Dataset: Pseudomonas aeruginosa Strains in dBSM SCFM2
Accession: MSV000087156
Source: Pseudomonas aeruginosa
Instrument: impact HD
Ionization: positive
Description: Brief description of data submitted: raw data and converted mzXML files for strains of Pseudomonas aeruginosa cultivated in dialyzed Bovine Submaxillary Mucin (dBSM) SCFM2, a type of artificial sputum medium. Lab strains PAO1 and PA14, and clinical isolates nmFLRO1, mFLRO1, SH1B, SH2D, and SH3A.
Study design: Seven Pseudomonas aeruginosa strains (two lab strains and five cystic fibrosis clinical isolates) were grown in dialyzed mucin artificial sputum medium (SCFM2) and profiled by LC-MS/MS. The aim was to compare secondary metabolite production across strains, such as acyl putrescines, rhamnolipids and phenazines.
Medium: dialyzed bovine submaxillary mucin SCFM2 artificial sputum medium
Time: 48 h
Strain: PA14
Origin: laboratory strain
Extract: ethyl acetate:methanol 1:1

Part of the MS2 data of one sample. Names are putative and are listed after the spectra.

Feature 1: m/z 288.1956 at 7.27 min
dominant	288.1955 [precursor]
major	175.0627 [C10H9NO2+•]
minor	188.0693
trace	133.0620	203.0942 [C12H13NO2+•]
Feature 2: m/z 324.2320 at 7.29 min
dominant	324.2315 [precursor]
major	172.0757 [C11H10NO+ (loss of C11H20)]
minor	159.0678 [C10H9NO+•]	185.0855	198.0922	200.1059 [C13H14NO+ (loss of C9H16)]	212.1070 [C14H14NO+ (loss of C8H16)]
trace	110.1056	186.2198	224.1041
Feature 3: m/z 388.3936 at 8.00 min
dominant	388.3943 [precursor]
major	91.0530	296.3304 [C20H42N+ (loss of C7H8)]
minor	136.1246
trace	184.0725
Feature 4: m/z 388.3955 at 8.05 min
dominant	388.3925 [precursor]
major	91.0536 [C7H7+]	296.3307 [C20H42N+ (loss of C7H8)]
minor	135.1194	140.0718
trace	111.1169 [C8H15+]	323.1437

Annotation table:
1 (288.1956): Composition C18H26NO2+; not identified further. Class: Quinolines and derivatives.
2 (324.2320): Composition C22H30NO+; not identified further.
3 (388.3936): [M]+ of C27H50N: N-Benzyldimethylstearyl ammonium, CCCCCCCCCCCCCCCCCC[N+](C)(C)Cc1ccccc1, or an isomer much like it. Estimated probability 0.91.
Structure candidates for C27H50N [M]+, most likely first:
- N-Benzyldimethylstearyl ammonium, CCCCCCCCCCCCCCCCCC[N+](C)(C)Cc1ccccc1 0.44
- benzyl-methyl-octyl-undecylazanium, CCCCCCCCCCC[N+](C)(CCCCCCCC)Cc1ccccc1 0.05
- benzyl-dimethyl-octadecan-3-ylazanium, CCCCCCCCCCCCCCCC(CC)[N+](C)(C)Cc1ccccc1 0.04
- benzyl-dimethyl-(16-methylheptadecyl)azanium, CC(C)CCCCCCCCCCCCCCC[N+](C)(C)Cc1ccccc1 0.03
- something else 0.44
4 (388.3955): [M]+ of C27H50N: N-Benzyldimethylstearyl ammonium, CCCCCCCCCCCCCCCCCC[N+](C)(C)Cc1ccccc1, or an isomer much like it. Class: Benzene and substituted derivatives.
Structure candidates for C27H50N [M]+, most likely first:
- N-Benzyldimethylstearyl ammonium, CCCCCCCCCCCCCCCCCC[N+](C)(C)Cc1ccccc1 0.95
- something else 0.05
